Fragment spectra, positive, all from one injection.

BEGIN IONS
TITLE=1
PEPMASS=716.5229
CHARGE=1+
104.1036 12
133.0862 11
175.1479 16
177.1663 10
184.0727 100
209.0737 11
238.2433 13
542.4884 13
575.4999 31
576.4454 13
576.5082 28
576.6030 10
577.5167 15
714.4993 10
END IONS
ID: Composition C39H75NO8P+; not identified further. Likely class: Glycerophospholipids. Confidence 0.92. Elutes at 595 s.
Assigned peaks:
m/z 577.5167 C37H69O4+
m/z 576.5082 C33H71NO4P+
m/z 575.4999 C37H67O4+
m/z 175.1479 C13H19+

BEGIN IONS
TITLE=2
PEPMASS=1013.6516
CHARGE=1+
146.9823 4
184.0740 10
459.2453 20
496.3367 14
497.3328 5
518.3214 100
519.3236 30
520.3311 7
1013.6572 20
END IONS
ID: Composition C48H100N2NaO14P2+; not identified further. Likely class: Glycerophospholipids. Confidence 0.99. Elutes at 396 s.
Assigned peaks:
m/z 1013.6572 C48H100N2NaO14P2+ (precursor)
m/z 146.9823 C2H5NaO4P+

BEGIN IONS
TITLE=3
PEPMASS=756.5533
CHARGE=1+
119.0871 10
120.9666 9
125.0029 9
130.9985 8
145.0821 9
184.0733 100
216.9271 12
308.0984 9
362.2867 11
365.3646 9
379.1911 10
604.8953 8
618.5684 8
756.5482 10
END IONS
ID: Fragments are those of a phosphatidylcholine. Mass fits PC 34:3, C42H78NO8P, as [M+H]+. Elutes at 628 s.
Assigned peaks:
m/z 756.5482 C42H79NO8P+ (precursor)
m/z 379.1911 C24H27O4+
m/z 362.2867 C26H36N+
m/z 130.9985 C4H3O5+

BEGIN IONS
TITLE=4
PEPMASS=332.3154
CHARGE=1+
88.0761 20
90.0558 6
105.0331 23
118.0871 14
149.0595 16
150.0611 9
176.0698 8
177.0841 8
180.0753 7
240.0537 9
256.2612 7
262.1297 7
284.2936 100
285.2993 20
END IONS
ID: Composition C19H42NO3+; not identified further. Confidence 0.92. Elutes at 391 s.
Assigned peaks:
m/z 284.2936 C18H38NO+
m/z 118.0871 C5H12NO2+
m/z 90.0558 C3H8NO2+
m/z 88.0761 C4H10NO+

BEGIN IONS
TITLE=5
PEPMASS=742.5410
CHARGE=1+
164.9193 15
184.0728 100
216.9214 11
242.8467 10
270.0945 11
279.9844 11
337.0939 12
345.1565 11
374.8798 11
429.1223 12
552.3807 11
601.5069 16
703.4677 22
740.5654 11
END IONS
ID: Level 4: C41H77NO8P+. Elutes at 620 s.
Assigned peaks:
m/z 552.3807 C31H55NO5P+

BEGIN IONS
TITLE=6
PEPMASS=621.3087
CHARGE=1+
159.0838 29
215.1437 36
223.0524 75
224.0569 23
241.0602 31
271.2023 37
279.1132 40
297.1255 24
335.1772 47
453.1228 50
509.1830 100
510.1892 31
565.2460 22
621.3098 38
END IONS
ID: Ion C33H51O7P2+, likely [M+H]+ of C33H50O7P2; structure open. Confidence 0.91. Elutes at 580 s.
Ranked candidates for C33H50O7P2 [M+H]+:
CC(C)(C)c1ccc(OP2OCC3(CO2)COP(=O)(Oc2ccc(C(C)(C)C)cc2C(C)(C)C)OC3)c(C(C)(C)C)c1: 30%
CC(C)(C)c1ccc(OP2(=O)OCC3(CO2)COP(=O)(c2ccc(C(C)(C)C)cc2C(C)(C)C)OC3)c(C(C)(C)C)c1 (in silico): 4%
other: 66%
Assigned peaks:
m/z 621.3098 C33H51O7P2+ (precursor)
m/z 565.2460 C29H43O7P2+
m/z 509.1830 C25H35O7P2+
m/z 453.1228 C21H27O7P2+
m/z 223.0524 C11H12O3P+
m/z 215.1437 C15H19O+

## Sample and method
Source: Homo sapiens
Acquired on: maXis
Study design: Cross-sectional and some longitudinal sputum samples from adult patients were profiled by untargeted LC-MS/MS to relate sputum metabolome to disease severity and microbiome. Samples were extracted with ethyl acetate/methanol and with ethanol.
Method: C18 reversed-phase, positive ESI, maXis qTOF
Material: sputum
Project: Cross Sectional CF Sputum Samples
Accession: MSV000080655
